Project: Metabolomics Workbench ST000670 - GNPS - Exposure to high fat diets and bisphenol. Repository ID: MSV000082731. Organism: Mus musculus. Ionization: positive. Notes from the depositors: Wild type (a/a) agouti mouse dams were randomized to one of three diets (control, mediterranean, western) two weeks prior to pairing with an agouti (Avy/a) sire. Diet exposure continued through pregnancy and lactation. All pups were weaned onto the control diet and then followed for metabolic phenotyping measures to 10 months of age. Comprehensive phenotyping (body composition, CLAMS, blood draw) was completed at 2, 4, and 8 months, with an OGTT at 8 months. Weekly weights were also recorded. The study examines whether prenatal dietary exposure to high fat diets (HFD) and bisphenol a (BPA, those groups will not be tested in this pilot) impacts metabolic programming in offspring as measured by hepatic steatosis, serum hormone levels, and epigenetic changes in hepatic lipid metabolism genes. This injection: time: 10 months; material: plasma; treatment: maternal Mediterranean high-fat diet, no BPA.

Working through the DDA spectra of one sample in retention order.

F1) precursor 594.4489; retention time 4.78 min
104.108 ... 3 C5H14NO+
147.123 ... 1
184.073 ... 17 C5H15NO4P+
223.052 ... 4 C11H12O3P+
224.055 ... 2
241.064 ... 1
279.114 ... 3 C15H20O3P+
280.117 ... 1
280.125 ... 1
297.125 ... 1
335.177 ... 1
336.182 ... 1
397.059 ... 1
397.384 ... 13 C29H49+ loss of C2H16NO7P
411.386 ... 1
453.124 ... 3
454.128 ... 5
509.189 ... 11
510.188 ... 16
517.349 ... 1
565.253 ... 9
566.255 ... 25
566.455 ... 42 C30H65NO6P+ loss of CO
576.443 ... 7 C31H63NO6P+ loss of H2O
594.451 ... 100 precursor
Annotation?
Fragments are those of a lysophosphatidylcholine. Mass fits LPC 23:0, C31H64NO7P, as [M+H]+.

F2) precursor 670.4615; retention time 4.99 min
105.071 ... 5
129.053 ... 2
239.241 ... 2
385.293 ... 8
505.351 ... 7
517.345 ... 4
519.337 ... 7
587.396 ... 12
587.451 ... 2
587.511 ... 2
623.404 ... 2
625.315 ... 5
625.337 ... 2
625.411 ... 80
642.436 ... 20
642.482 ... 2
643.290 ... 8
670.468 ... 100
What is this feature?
No annotation.

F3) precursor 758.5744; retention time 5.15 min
184.074 ... 67 C5H15NO4P+
616.177 ... 2
639.460 ... 2
675.426 ... 2
675.546 ... 74
698.530 ... 6
758.569 ... 100 precursor
What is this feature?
[M+H]+ of PC 34:2, C42H80NO8P (rule-based lipid annotation).

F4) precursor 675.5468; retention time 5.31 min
184.073 ... 58 C5H15NO4P+
512.320 ... 1
512.409 ... 2
512.471 ... 6
512.498 ... 2
557.155 ... 7
615.174 ... 3
615.196 ... 2
616.180 ... 44
617.200 ... 1
657.539 ... 1
673.384 ... 1
675.545 ... 100 precursor
Annotation?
Fragments are those of a sphingomyelin. Mass fits SM 32:1;O2, C37H75N2O6P, as [M+H]+. Only the total of carbons and double bonds is known.

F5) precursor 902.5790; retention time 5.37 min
339.289 ... 5 C21H39O3+
625.519 ... 100
824.511 ... 3
824.575 ... 3
885.549 ... 15 C47H82O13P+ loss of NH3
902.576 ... 17 precursor
What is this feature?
Fragments are those of a phosphatidylinositol. Mass fits PI 38:5, C47H81O13P, as [M+NH4]+. Only the total of carbons and double bonds is known.

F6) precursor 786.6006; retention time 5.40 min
184.073 ... 13 C5H15NO4P+
219.175 ... 1 C15H23O+
311.260 ... 3 C19H35O3+
313.274 ... 5 C19H37O3+
337.274 ... 4 C21H37O3+
339.290 ... 5 C21H39O3+
350.172 ... 3 C15H29NO6P+
421.368 ... 1
513.307 ... 1
515.321 ... 1
568.340 ... 2
575.505 ... 22 C37H67O4+
593.517 ... 2 C37H69O5+ loss of C7H16NO3P
600.512 ... 1
601.517 ... 1
768.556 ... 2
786.595 ... 100 precursor
Annotation?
Lipid: PC 36:2 (C44H84NO8P, [M+H]+). Only the total of carbons and double bonds is known.

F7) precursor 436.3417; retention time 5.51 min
57.071 ... 4
71.087 ... 4
113.135 ... 5
149.023 ... 100 C8H5O3+
163.147 ... 3
166.064 ... 3
167.033 ... 17
261.149 ... 5
279.156 ... 16
289.289 ... 3
307.299 ... 15 C21H39O+ loss of C5H7NO3
341.152 ... 2
352.359 ... 42 C23H46NO+ loss of C3O3
391.286 ... 73 C24H39O4+ loss of C2H7N
415.369 ... 4
416.267 ... 2
433.370 ... 57
436.344 ... 85 precursor
Annotation?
Composition C26H46NO4+; not identified further. Class: Benzene and substituted derivatives. Estimated probability 0.99.

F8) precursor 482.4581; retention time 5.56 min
133.089 ... 4
177.111 ... 3
252.264 ... 3
264.268 ... 81 C18H34N+
282.277 ... 12
283.174 ... 8
411.357 ... 4
413.269 ... 12
428.003 ... 2
428.029 ... 2
428.370 ... 11
429.372 ... 100
441.297 ... 3
446.436 ... 11 C30H56NO+ loss of 2 H2O
447.344 ... 5
447.361 ... 6
461.388 ... 3
464.446 ... 83 C30H58NO2+ loss of H2O
465.387 ... 3
478.347 ... 3
478.390 ... 40
482.460 ... 10 precursor
What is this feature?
Cer 18:1;O2/12:0, C30H59NO3, [M+H]+; ceramide by its class-specific fragments. Double-bond positions are not determined.

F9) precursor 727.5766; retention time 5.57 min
184.073 ... 43 C5H15NO4P+
464.444 ... 2
504.436 ... 5
505.395 ... 4
505.439 ... 4
544.444 ... 1
668.444 ... 7
725.266 ... 1
727.573 ... 100 precursor
What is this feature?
[M+H]+ of SM 36:3;O2, C41H79N2O6P (rule-based lipid annotation).

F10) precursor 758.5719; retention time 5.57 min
184.073 ... 48 C5H15NO4P+
668.442 ... 5
711.554 ... 2
727.577 ... 74
758.568 ... 100 precursor
What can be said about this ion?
PC 34:2, C42H80NO8P, [M+H]+; phosphatidylcholine by its class-specific fragments.

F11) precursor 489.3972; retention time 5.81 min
131.085 ... 9 C10H11+
133.106 ... 2
137.097 ... 7 C9H13O+
149.094 ... 6
159.113 ... 2
163.074 ... 3
163.110 ... 2
165.091 ... 7 C10H13O2+
173.135 ... 2
177.092 ... 25 C11H13O2+
191.141 ... 4
193.121 ... 2
193.201 ... 2
205.122 ... 2
215.149 ... 2
219.138 ... 2
233.156 ... 2
291.225 ... 2
317.281 ... 3
331.261 ... 2
345.277 ... 5 C23H37O2+ loss of C8H16O2
359.300 ... 3
373.314 ... 4 C25H41O2+ loss of C6H12O2
383.376 ... 4
401.330 ... 3
401.386 ... 4
411.355 ... 2
411.376 ... 3
429.372 ... 84 C29H49O2+ loss of C2H4O2
489.394 ... 100 precursor
Annotation?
Composition C31H53O4+; not identified further. Estimated probability 0.98.

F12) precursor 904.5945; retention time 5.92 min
341.306 ... 5 C21H41O3+
627.534 ... 100 C41H71O4+
887.566 ... 17 C47H84O13P+ loss of NH3
904.591 ... 16 precursor
Identity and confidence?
Likely formula C47H83O13P ([M+NH4]+, ion C47H87NO13P+). Estimated probability 0.99.

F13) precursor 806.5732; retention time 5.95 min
86.098 ... 1
125.000 ... 2 C2H6O4P+
184.073 ... 33 C5H15NO4P+
184.851 ... 1
184.865 ... 1
184.961 ... 2
185.067 ... 1
185.167 ... 1
520.340 ... 1
803.988 ... 5
806.567 ... 100 precursor
Identity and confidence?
Lipid: PC 38:6 (C46H80NO8P, [M+H]+). Only the total of carbons and double bonds is known.

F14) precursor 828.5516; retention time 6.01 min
146.981 ... 1 C2H5NaO4P+
184.073 ... 1
623.504 ... 1
645.486 ... 14
768.553 ... 2
769.479 ... 13 C43H71NaO8P+ loss of C3H9N
825.900 ... 1
828.553 ... 100 precursor
Best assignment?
Likely formula C46H80NO8P ([M+Na]+, ion C46H80NNaO8P+). Estimated probability 0.92.

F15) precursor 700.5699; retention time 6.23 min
252.268 ... 3
264.268 ... 48 C18H34N+
282.279 ... 4 C18H36NO+
490.497 ... 3
502.499 ... 12 C34H64NO+ loss of C6H14O7
504.512 ... 2
520.509 ... 47 C34H66NO2+ loss of C6H12O6
538.519 ... 7 C34H68NO3+ loss of C6H10O5
682.562 ... 100 C40H76NO7+ loss of H2O
700.573 ... 32 precursor
Annotation?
[M+H]+ of HexCer 18:1;O2/16:0, C40H77NO8 (rule-based lipid annotation). Double-bond positions are not determined.

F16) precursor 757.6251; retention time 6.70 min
184.073 ... 39 C5H15NO4P+
552.507 ... 1
574.489 ... 2
698.481 ... 3
739.611 ... 1
757.621 ... 100 precursor
What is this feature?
[M+H]+ of SM 38:2;O2, C43H85N2O6P (rule-based lipid annotation). Only the total of carbons and double bonds is known.

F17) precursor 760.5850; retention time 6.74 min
86.097 ... 2 C5H12N+
125.000 ... 5 C2H6O4P+
184.073 ... 42 C5H15NO4P+
184.857 ... 5
184.959 ... 3
185.064 ... 4
185.167 ... 3
186.127 ... 1
186.805 ... 1
478.327 ... 1
496.339 ... 5 C24H51NO7P+
504.344 ... 2 C26H51NO6P+
577.518 ... 2 C37H69O4+ loss of C5H14NO4P
758.152 ... 12
760.579 ... 100 precursor
Annotation?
phosphatidylcholine; PC 34:1; C42H82NO8P; [M+H]+. Sum composition; the individual chains are not resolved.

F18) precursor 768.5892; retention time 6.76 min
184.074 ... 24 C5H15NO4P+
625.520 ... 1
627.534 ... 2 C41H71O4+ loss of C3H12NO3P
760.587 ... 16
765.604 ... 1
766.126 ... 1
766.570 ... 1
768.591 ... 100 precursor
Which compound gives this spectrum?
Level 3: PC O-36:4 | C44H82NO7P | [M+H]+.
